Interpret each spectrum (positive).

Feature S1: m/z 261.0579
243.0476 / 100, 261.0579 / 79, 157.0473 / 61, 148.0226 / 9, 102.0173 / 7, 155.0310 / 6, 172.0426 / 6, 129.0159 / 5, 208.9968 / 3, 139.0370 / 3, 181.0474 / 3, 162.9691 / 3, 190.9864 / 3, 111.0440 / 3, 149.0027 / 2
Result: Ion C8H14NaO8+, likely [M+Na]+ of C8H14O8; structure open. Estimated probability 0.97. RT 2.5 min.
Fragment ions: 261.0579: C8H14NaO8+ (precursor); 243.0476: C8H12NaO7+; 157.0473: C5H10NaO4+; 155.0310: C5H8NaO4+; 129.0159: C3H6NaO4+
Chance of each structure for C8H14O8 [M+Na]+: 3-Deoxy-manno-oct-2-ulosonic acid, O=C(O)C1(O)CC(O)C(O)C(C(O)CO)O1: 29%; O=C(O)C1(O)CC(O)C(C(O)C(O)CO)O1: 4%; CC(O)C(O)C(O)C(O)C(O)C(=O)C(=O)O (in silico): 3%; something else: 64%

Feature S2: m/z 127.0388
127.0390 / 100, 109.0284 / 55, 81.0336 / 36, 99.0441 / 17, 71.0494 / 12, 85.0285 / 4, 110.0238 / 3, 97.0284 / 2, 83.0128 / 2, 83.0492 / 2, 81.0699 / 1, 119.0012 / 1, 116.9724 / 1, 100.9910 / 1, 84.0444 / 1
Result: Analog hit: a known compound | Cc1cc(O)c(C)o1 | [M+H]+ | delta +13.9793 | +O -H2. Formula C6H6O3, [M+H]+. Reads as CH2 oxidized to a carbonyl. Treat the relationship as a lead only. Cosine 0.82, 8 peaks. RT 2.6 min.
Fragment ions: 127.0390: C6H7O3+ (precursor); 109.0284: C6H5O2+; 99.0441: C5H7O2+; 85.0285: C4H5O2+; 83.0128: C4H3O2+; 81.0336: C5H5O+; 71.0494: C4H7O+

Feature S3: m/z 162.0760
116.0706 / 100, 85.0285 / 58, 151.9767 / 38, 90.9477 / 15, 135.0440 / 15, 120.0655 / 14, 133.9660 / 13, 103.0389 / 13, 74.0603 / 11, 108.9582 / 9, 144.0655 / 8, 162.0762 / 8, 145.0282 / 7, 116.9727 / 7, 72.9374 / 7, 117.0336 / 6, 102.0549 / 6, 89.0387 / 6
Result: Ion C6H12NO4+, likely [M+H]+ of C6H11NO4; structure open. Estimated probability 0.97. RT 2.6 min.
Fragment ions: 162.0762: C6H12NO4+ (precursor); 144.0655: C6H10NO3+; 120.0655: C4H10NO3+; 116.0706: C5H10NO2+; 103.0389: C4H7O3+; 102.0549: C4H8NO2+; 85.0285: C4H5O2+; 74.0603: C3H8NO+

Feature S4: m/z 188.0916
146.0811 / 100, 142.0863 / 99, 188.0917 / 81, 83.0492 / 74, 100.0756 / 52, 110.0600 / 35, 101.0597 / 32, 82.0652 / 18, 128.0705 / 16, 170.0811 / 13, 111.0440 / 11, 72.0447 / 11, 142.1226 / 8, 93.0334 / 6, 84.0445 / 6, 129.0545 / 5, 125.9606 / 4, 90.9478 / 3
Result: The ion is C8H14NO4+. Estimated probability 1.00. RT 2.6 min.
Fragment ions: 188.0917: C8H14NO4+ (precursor); 170.0811: C8H12NO3+; 146.0811: C6H12NO3+; 142.0863: C7H12NO2+; 129.0545: C6H9O3+; 128.0705: C6H10NO2+; 111.0440: C6H7O2+; 110.0600: C6H8NO+; 101.0597: C5H9O2+; 100.0756: C5H10NO+; 93.0334: C6H5O+; 84.0445: C4H6NO+; 83.0492: C5H7O+; 82.0652: C5H8N+; 72.0447: C3H6NO+

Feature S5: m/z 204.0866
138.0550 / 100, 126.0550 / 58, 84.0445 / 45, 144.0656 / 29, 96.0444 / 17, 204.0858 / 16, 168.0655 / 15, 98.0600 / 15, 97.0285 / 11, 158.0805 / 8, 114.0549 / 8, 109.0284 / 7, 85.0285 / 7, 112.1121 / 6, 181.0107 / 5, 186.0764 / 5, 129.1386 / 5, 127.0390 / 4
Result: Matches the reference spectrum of N-acetylglucosamine. Formula C8H15NO6, ion [M+H-H2O]+, structure CC(=O)NC1C(O)OC(CO)C(O)C1O. Could also be N-Acetyl-D-Mannosamine (CC(O)=NC(C=O)C(O)C(O)C(O)CO). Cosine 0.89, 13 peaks. RT 2.7 min.
Fragment ions: 204.0858: C8H14NO5+ (precursor); 186.0764: C8H12NO4+; 168.0655: C8H10NO3+; 144.0656: C6H10NO3+; 138.0550: C7H8NO2+; 127.0390: C6H7O3+; 126.0550: C6H8NO2+; 114.0549: C5H8NO2+; 109.0284: C6H5O2+; 98.0600: C5H8NO+; 97.0285: C5H5O2+; 96.0444: C5H6NO+; 84.0445: C4H6NO+

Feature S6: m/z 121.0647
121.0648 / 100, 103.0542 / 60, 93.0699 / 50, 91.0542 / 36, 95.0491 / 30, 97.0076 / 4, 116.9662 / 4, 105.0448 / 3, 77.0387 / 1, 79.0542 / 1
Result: The ion is C8H9O+. Estimated probability 1.00. RT 2.7 min.
Fragment ions: 121.0648: C8H9O+ (precursor); 103.0542: C8H7+; 95.0491: C6H7O+; 93.0699: C7H9+; 91.0542: C7H7+

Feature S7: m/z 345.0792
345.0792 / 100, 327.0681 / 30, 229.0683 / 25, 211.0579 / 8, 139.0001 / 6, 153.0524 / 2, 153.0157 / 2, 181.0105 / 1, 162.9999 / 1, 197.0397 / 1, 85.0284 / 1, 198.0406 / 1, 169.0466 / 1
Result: Ion C12H18NaO10+, likely [M+Na]+ of C12H18O10; structure open. Estimated probability 0.98. RT 2.8 min.
Fragment ions: 345.0792: C12H18NaO10+ (precursor); 327.0681: C12H16NaO9+; 229.0683: C8H14NaO6+; 211.0579: C8H12NaO5+; 153.0524: C6H10NaO3+; 153.0157: C5H6NaO4+; 139.0001: C4H4NaO4+
Chance of each structure for C12H18O10 [M+Na]+: Lepidimoic acid, CC1OC(O)C(OC2OC(C(=O)O)=CC(O)C2O)C(O)C1O: 37%; CC(O)C(O)C(O)C(C=O)OC1OC(C(=O)O)=CC(O)C1O: 14%; CC(O)C1OC(O)C(OC2OC(C(=O)O)=CC(O)C2O)C1O: 4%; something else: 45%

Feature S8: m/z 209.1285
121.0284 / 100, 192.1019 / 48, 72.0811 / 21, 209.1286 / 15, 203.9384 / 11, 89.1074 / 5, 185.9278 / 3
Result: The ion is C11H17N2O2+. Class: Benzene and substituted derivatives. Estimated probability 1.00. RT 2.9 min.
Fragment ions: 209.1286: C11H17N2O2+ (precursor); 192.1019: C11H14NO2+; 121.0284: C7H5O2+; 89.1074: C4H13N2+; 72.0811: C4H10N+

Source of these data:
Organism: Solanum lycopersicum
Instrument: Q Exactive
Extract: methanol-water (1:1)
Material: Leaves
Method: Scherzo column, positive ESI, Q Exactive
Project: Tomato Endophyte Positive Mode
Accession: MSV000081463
